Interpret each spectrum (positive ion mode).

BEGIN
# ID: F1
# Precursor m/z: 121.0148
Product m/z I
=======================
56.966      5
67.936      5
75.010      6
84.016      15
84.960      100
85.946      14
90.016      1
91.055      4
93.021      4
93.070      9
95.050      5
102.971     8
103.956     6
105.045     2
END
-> No annotation. Retention time: 38 s.

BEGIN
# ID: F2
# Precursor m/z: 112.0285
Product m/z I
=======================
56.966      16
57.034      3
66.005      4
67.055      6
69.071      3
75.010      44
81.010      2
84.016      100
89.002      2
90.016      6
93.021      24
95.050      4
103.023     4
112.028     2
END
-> Not annotated. Retention time: 69 s.

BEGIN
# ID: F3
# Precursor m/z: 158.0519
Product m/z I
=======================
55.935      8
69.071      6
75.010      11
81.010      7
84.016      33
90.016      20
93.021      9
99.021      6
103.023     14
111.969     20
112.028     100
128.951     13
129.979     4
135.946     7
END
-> Unknown. Retention time: 72 s.

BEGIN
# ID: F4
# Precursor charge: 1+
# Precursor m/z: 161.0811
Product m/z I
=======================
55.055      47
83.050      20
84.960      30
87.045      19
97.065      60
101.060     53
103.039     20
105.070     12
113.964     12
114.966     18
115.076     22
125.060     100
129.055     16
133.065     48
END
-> Ion C7H13O4+, likely [M+H]+ of C7H12O4; structure open. Retention time: 486 s.
Annotated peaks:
m/z 55.055 C4H7+
m/z 83.050 C5H7O+ (loss of C2H6O3)
m/z 87.045 C4H7O2+ (loss of C3H6O2)
m/z 97.065 C6H9O+ (loss of CH2O2 + H2O)
m/z 101.060 C5H9O2+ (loss of C2H4O2)
m/z 103.039 C4H7O3+ (loss of C3H6O)
m/z 115.076 C6H11O2+ (loss of CH2O2)
m/z 125.060 C7H9O2+ (loss of 2 H2O)
m/z 129.055 C6H9O3+ (loss of CH4O)

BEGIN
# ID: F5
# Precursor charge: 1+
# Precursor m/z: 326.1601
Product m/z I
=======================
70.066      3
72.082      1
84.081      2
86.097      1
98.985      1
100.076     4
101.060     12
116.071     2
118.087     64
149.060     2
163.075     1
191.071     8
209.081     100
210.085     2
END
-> Ion formula C16H24NO6+; adduct and structure open. Retention time: 479 s.
Annotated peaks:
m/z 101.060 C5H9O2+
m/z 118.087 C5H12NO2+
m/z 191.071 C11H11O3+
m/z 209.081 C11H13O4+

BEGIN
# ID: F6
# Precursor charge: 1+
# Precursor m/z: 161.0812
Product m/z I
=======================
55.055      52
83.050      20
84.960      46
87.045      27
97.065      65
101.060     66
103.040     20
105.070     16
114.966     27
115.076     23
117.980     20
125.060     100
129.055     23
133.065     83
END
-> Ion C7H13O4+, likely [M+H]+ of C7H12O4; structure open. Retention time: 448 s.
Annotated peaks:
m/z 55.055 C4H7+
m/z 83.050 C5H7O+ (loss of C2H6O3)
m/z 87.045 C4H7O2+ (loss of C3H6O2)
m/z 97.065 C6H9O+ (loss of CH2O2 + H2O)
m/z 101.060 C5H9O2+ (loss of C2H4O2)
m/z 103.040 C4H7O3+ (loss of C3H6O)
m/z 115.076 C6H11O2+ (loss of CH2O2)
m/z 125.060 C7H9O2+ (loss of 2 H2O)
m/z 129.055 C6H9O3+ (loss of CH4O)

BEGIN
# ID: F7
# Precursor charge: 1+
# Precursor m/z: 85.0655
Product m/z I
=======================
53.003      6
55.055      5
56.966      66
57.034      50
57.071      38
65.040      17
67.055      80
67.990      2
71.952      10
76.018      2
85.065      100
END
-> Ion C5H9O+, likely [M+H]+ of C5H8O; structure open. Retention time: 365 s.
Annotated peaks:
m/z 55.055 C4H7+ (loss of CH2O)
m/z 57.034 C3H5O+ (loss of C2H4)
m/z 57.071 C4H9+ (loss of CO)
m/z 67.055 C5H7+ (loss of H2O)
m/z 85.065 C5H9O+ (precursor)
Chance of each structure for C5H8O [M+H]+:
Cyclopentanone, O=C1CCCC1 (0.42)
other (0.58)

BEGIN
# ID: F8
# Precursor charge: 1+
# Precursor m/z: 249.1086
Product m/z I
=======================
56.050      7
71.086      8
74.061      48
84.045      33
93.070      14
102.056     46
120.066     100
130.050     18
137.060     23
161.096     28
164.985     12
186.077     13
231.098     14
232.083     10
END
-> Ion C9H17N2O6+, likely [M+H]+ of C9H16N2O6; structure open. Likely class: Carboxylic acids and derivatives. Retention time: 47 s.
Annotated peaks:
m/z 56.050 C3H6N+
m/z 71.086 C5H11+
m/z 74.061 C3H8NO+
m/z 84.045 C4H6NO+
m/z 93.070 C7H9+
m/z 102.056 C4H8NO2+
m/z 120.066 C4H10NO3+
m/z 130.050 C5H8NO3+
m/z 137.060 C8H9O2+
m/z 186.077 C8H12NO4+ (loss of CH5NO2)
m/z 231.098 C9H15N2O5+ (loss of H2O)
m/z 232.083 C9H14NO6+ (loss of NH3)
Chance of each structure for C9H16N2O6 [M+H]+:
gamma-glutamylthreonine, CC(O)C(NC(=O)CCC(N)C(=O)O)C(=O)O (0.43)
other (0.57)

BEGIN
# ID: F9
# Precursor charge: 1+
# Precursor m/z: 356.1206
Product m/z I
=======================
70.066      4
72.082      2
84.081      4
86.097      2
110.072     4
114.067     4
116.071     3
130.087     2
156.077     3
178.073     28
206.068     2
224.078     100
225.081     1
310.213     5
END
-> Ion C13H18N5O7+, likely [M+H]+ of C13H17N5O7; structure open. Retention time: 490 s.
Annotated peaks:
m/z 70.066 C4H8N+
m/z 114.067 C4H8N3O+
Chance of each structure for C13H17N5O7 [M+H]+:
CC(Nc1nc(O)c2ncn(C3OC(CO)C(O)C3O)c2n1)C(=O)O (0.39)
CC(C(=O)O)C12N=CN(C3OC(CO)C(O)C3O)C1=NC(=N)NC2=O (0.04)
other (0.57)

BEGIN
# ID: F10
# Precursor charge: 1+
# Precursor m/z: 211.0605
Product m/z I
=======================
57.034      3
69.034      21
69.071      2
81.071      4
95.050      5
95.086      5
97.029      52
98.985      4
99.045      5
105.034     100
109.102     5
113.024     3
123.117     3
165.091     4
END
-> Best ion formula, uncertain: C10H11O5+. Retention time: 399 s.
Annotated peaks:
m/z 69.034 C4H5O+
m/z 81.071 C6H9+
m/z 95.050 C6H7O+
m/z 95.086 C7H11+
m/z 97.029 C5H5O2+
m/z 99.045 C5H7O2+
m/z 105.034 C7H5O+

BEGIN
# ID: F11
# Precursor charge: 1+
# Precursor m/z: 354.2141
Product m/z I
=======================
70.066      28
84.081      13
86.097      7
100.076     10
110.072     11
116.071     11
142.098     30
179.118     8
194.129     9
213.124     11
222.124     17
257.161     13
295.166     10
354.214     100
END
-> Ion C16H28N5O4+, likely [M+H]+ of C16H27N5O4; structure open. Retention time: 466 s.
Annotated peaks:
m/z 70.066 C4H8N+
m/z 84.081 C5H10N+
m/z 86.097 C5H12N+
m/z 100.076 C5H10NO+
m/z 110.072 C5H8N3+
m/z 116.071 C5H10NO2+
m/z 142.098 C6H12N3O+
m/z 179.118 C10H15N2O+
m/z 194.129 C10H16N3O+
m/z 213.124 C10H17N2O3+
m/z 222.124 C11H16N3O2+
m/z 257.161 C11H21N4O3+ (loss of C5H7NO)
m/z 295.166 C15H23N2O4+ (loss of CH5N3)
m/z 354.214 C16H28N5O4+ (precursor)

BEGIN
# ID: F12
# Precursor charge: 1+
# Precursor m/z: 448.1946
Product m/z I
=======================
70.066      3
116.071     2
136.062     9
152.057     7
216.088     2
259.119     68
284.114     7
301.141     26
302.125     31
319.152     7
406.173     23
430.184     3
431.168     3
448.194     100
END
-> Ion C19H26N7O6+, likely [M+H]+ of C19H25N7O6; structure open. Likely class: Carboxylic acids and derivatives. Retention time: 487 s.
Annotated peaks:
m/z 70.066 C4H8N+
m/z 136.062 C5H6N5+
m/z 302.125 C14H16N5O3+
m/z 319.152 C14H19N6O3+
m/z 406.173 C18H24N5O6+ (loss of CH2N2)
m/z 430.184 C19H24N7O5+ (loss of H2O)
m/z 431.168 C19H23N6O6+ (loss of NH3)
m/z 448.194 C19H26N7O6+ (precursor)
Chance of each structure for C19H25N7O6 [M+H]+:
NC1=NC2NCC(CNc3ccc(C(=O)NC(CCC(=O)O)C(=O)O)cc3)NC2C(=O)N1 (0.14)
NC1(CNc2ccc(C(=O)NC(CCC(=O)O)C(=O)O)cc2)NC(=O)C2=C(NCCN2)N1 (0.03)
other (0.83)

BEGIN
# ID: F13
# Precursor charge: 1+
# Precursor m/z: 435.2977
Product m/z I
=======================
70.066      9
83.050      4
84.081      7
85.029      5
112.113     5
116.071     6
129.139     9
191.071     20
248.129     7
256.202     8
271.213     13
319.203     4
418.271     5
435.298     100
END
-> Best formula C23H38N4O4 as [M+H]+; not identified further. Retention time: 426 s.
Annotated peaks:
m/z 70.066 C4H8N+
m/z 83.050 C5H7O+
m/z 84.081 C5H10N+
m/z 85.029 C4H5O2+
m/z 112.113 C7H14N+
m/z 116.071 C5H10NO2+
m/z 129.139 C7H17N2+
m/z 191.071 C11H11O3+
m/z 248.129 C14H18NO3+
m/z 256.202 C13H26N3O2+
m/z 271.213 C13H27N4O2+
m/z 319.203 C18H27N2O3+
m/z 418.271 C23H36N3O4+ (loss of NH3)
m/z 435.298 C23H39N4O4+ (precursor)

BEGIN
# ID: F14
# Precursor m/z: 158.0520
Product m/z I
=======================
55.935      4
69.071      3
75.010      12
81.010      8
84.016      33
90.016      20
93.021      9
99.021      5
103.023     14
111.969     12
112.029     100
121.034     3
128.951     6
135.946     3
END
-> Unassigned. Retention time: 54 s.

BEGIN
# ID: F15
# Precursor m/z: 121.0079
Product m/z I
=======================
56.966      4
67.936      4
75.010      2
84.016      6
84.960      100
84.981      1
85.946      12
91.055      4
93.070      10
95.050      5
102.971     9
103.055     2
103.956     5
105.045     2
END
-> Not annotated. Retention time: 101 s.

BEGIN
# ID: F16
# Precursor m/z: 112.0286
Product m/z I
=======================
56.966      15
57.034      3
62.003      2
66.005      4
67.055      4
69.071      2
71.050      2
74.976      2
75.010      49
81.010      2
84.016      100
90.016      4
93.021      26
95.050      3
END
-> No annotation. Retention time: 53 s.

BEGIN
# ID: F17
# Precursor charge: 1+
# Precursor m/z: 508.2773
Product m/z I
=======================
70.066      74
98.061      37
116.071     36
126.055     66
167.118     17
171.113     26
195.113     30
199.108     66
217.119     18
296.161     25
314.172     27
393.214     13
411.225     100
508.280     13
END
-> Ion C24H38N5O7+, likely [M+H]+ of C24H37N5O7; structure open. Retention time: 461 s.
Annotated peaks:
m/z 70.066 C4H8N+
m/z 98.061 C5H8NO+
m/z 116.071 C5H10NO2+
m/z 126.055 C6H8NO2+
m/z 167.118 C9H15N2O+
m/z 171.113 C8H15N2O2+
m/z 195.113 C10H15N2O2+
m/z 199.108 C9H15N2O3+
m/z 217.119 C9H17N2O4+
m/z 296.161 C14H22N3O4+
m/z 314.172 C14H24N3O5+
m/z 393.214 C19H29N4O5+
m/z 411.225 C19H31N4O6+ (loss of C5H7NO)
m/z 508.280 C24H38N5O7+ (precursor)
Chance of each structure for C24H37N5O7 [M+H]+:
CC(O)C(NC(=O)C1CCCN1C(=O)C1CCCN1C(=O)C1CCCN1)C(=O)N1CCCC1C(=O)O (in silico) (0.13)
CC(O)C(NC(=O)C1CCCN1C(=O)C1CCCN1)C(=O)N1CCCC1C(=O)N1CCCC1C(=O)O (0.10)
other (0.77)

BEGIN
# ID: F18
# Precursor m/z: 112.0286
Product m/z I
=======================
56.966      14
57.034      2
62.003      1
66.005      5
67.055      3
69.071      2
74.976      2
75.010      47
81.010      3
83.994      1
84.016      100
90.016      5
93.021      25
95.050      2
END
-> Unassigned. Retention time: 37 s.

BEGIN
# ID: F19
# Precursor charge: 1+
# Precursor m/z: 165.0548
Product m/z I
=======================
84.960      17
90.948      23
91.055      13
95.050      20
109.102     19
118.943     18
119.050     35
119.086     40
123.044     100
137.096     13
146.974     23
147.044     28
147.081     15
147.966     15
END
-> Ion formula C9H9O3+; adduct and structure open. Retention time: 203 s.
Annotated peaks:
m/z 91.055 C7H7+ (loss of C2H2O3)
m/z 95.050 C6H7O+ (loss of C3H2O2)
m/z 119.050 C8H7O+ (loss of CH2O2)
m/z 123.044 C7H7O2+ (loss of C2H2O)
m/z 147.044 C9H7O2+ (loss of H2O)

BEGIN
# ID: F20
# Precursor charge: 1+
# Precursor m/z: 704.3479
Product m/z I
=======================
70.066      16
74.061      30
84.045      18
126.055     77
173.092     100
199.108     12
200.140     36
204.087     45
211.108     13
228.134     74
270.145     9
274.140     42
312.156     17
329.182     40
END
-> Ion C29H50N7O13+, likely [M+H]+ of C29H49N7O13; structure open. Retention time: 454 s.
Annotated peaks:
m/z 70.066 C4H8N+
m/z 74.061 C3H8NO+
m/z 84.045 C4H6NO+
m/z 126.055 C6H8NO2+
m/z 173.092 C7H13N2O3+
m/z 199.108 C9H15N2O3+
m/z 200.140 C9H18N3O2+
m/z 204.087 C8H14NO5+
m/z 211.108 C10H15N2O3+
m/z 228.134 C10H18N3O3+
m/z 270.145 C12H20N3O4+
m/z 274.140 C11H20N3O5+

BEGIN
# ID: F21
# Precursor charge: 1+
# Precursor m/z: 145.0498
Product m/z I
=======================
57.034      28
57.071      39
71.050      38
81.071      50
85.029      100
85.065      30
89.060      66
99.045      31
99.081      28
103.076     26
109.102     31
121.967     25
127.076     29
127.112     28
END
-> Ion formula C6H9O4+; adduct and structure open. Retention time: 413 s.
Annotated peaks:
m/z 57.034 C3H5O+ (loss of C3H4O3)
m/z 57.071 C4H9+ (loss of C2O4)
m/z 71.050 C4H7O+ (loss of C2H2O3)
m/z 85.029 C4H5O2+ (loss of C2H4O2)
m/z 89.060 C4H9O2+ (loss of C2O2)
m/z 99.045 C5H7O2+ (loss of CH2O2)

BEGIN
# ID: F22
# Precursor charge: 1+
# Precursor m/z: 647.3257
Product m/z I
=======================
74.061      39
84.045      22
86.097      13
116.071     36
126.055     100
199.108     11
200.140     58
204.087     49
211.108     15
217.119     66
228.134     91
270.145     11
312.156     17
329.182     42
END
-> Ion formula C27H47N6O12+; adduct and structure open. Likely class: Carboxylic acids and derivatives. Retention time: 468 s.
Annotated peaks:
m/z 74.061 C3H8NO+
m/z 84.045 C4H6NO+
m/z 86.097 C5H12N+
m/z 116.071 C5H10NO2+
m/z 126.055 C6H8NO2+
m/z 199.108 C9H15N2O3+
m/z 200.140 C9H18N3O2+
m/z 204.087 C8H14NO5+
m/z 211.108 C10H15N2O3+
m/z 217.119 C9H17N2O4+
m/z 228.134 C10H18N3O3+
m/z 270.145 C12H20N3O4+
m/z 312.156 C14H22N3O5+

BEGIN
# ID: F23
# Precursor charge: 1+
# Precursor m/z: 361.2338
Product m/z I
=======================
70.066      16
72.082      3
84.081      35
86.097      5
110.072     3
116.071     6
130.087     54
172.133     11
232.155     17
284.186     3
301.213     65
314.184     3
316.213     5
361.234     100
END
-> Ion C17H33N2O6+, likely [M+H]+ of C17H32N2O6; structure open. Retention time: 489 s.
Annotated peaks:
m/z 70.066 C4H8N+
m/z 72.082 C4H10N+
m/z 84.081 C5H10N+
m/z 86.097 C5H12N+
m/z 116.071 C5H10NO2+
m/z 130.087 C6H12NO2+
m/z 172.133 C9H18NO2+
m/z 232.155 C11H22NO4+
m/z 301.213 C15H29N2O4+ (loss of C2H4O2)
m/z 316.213 C16H30NO5+ (loss of CH3NO)
m/z 361.234 C17H33N2O6+ (precursor)

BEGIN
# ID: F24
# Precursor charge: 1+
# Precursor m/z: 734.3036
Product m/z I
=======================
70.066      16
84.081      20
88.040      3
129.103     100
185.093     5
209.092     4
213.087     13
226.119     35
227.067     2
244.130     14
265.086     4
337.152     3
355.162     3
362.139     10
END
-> Ion formula C29H48N7O13S+; adduct and structure open. Retention time: 478 s.
Annotated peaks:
m/z 70.066 C4H8N+
m/z 84.081 C5H10N+
m/z 129.103 C6H13N2O+
m/z 185.093 C8H13N2O3+
m/z 209.092 C10H13N2O3+
m/z 213.087 C9H13N2O4+
m/z 226.119 C10H16N3O3+
m/z 244.130 C10H18N3O4+

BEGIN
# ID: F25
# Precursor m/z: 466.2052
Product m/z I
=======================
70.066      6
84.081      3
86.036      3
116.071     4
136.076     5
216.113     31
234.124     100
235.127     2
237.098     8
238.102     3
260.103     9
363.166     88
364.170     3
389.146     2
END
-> Unassigned. Retention time: 476 s.

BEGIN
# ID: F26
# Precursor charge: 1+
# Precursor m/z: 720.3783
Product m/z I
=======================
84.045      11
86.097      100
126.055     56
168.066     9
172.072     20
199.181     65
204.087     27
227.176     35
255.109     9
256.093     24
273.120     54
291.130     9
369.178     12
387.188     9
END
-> Ion C30H54N7O13+, likely [M+H]+ of C30H53N7O13; structure open. Retention time: 480 s.
Annotated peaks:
m/z 84.045 C4H6NO+
m/z 86.097 C5H12N+
m/z 126.055 C6H8NO2+
m/z 168.066 C8H10NO3+
m/z 172.072 C6H10N3O3+
m/z 199.181 C11H23N2O+
m/z 204.087 C8H14NO5+
m/z 227.176 C12H23N2O2+
m/z 256.093 C10H14N3O5+
m/z 291.130 C10H19N4O6+

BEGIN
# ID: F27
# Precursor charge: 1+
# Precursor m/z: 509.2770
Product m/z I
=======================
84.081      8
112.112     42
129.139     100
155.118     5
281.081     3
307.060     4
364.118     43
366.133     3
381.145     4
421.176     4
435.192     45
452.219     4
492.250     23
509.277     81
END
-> Ion C28H37N4O5+, likely [M+H]+ of C28H36N4O5; structure open. Retention time: 426 s.
Annotated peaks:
m/z 84.081 C5H10N+
m/z 112.112 C7H14N+
m/z 129.139 C7H17N2+
m/z 155.118 C8H15N2O+
m/z 435.192 C25H27N2O5+ (loss of C3H10N2)
m/z 452.219 C25H30N3O5+ (loss of C3H7N)
m/z 492.250 C28H34N3O5+ (loss of NH3)
m/z 509.277 C28H37N4O5+ (precursor)

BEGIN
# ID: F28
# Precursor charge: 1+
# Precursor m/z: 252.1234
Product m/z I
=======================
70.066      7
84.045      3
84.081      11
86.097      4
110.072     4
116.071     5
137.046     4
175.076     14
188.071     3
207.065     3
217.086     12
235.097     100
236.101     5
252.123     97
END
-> Ion formula C13H18NO4+; adduct and structure open. Retention time: 479 s.
Annotated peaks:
m/z 70.066 C4H8N+
m/z 84.081 C5H10N+
m/z 116.071 C5H10NO2+
m/z 175.076 C11H11O2+ (loss of C2H7NO2)
m/z 217.086 C13H13O3+ (loss of H2O + NH3)
m/z 235.097 C13H15O4+ (loss of NH3)
m/z 252.123 C13H18NO4+ (precursor)

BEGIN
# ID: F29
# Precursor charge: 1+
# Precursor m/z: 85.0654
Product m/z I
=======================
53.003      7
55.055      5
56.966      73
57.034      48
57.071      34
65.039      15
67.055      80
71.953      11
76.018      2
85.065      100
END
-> Ion C5H9O+, likely [M+H]+ of C5H8O; structure open. Retention time: 331 s.
Annotated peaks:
m/z 55.055 C4H7+ (loss of CH2O)
m/z 57.034 C3H5O+ (loss of C2H4)
m/z 57.071 C4H9+ (loss of CO)
m/z 67.055 C5H7+ (loss of H2O)
m/z 85.065 C5H9O+ (precursor)
Chance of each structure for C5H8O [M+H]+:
Cyclopentanone, O=C1CCCC1 (0.42)
other (0.58)

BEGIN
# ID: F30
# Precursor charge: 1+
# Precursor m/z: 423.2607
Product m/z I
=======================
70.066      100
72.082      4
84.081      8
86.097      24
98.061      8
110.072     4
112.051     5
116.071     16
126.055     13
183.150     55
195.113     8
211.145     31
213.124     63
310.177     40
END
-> Ion C21H35N4O5+, likely [M+H]+ of C21H34N4O5; structure open. Likely class: Polypeptides. Retention time: 476 s.
Annotated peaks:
m/z 70.066 C4H8N+
m/z 84.081 C5H10N+
m/z 86.097 C5H12N+
m/z 98.061 C5H8NO+
m/z 112.051 C4H6N3O+
m/z 116.071 C5H10NO2+
m/z 126.055 C6H8NO2+
m/z 183.150 C10H19N2O+
m/z 195.113 C10H15N2O2+
m/z 211.145 C11H19N2O2+
m/z 213.124 C10H17N2O3+
m/z 310.177 C15H24N3O4+
Chance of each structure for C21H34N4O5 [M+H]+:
CC(C)CC(N)C(=O)N1CCCC1C(=O)N1CCCC1C(=O)N1CCCC1C(=O)O (in silico) (0.12)
CCC(C)C(N)C(=O)N1CCCC1C(=O)N1CCCC1C(=O)N1CCCC1C(=O)O (in silico) (0.09)
other (0.79)

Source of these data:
Organism: Mus musculus
Acquired on: Q-Exactive
Study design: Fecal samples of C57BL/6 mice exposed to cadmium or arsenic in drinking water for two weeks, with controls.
Run details: material: feces; time: 2 weeks exposure; method: nanoLC Q-Exactive positive DDA; strain: C57BL/6; medium: drinking water
Project: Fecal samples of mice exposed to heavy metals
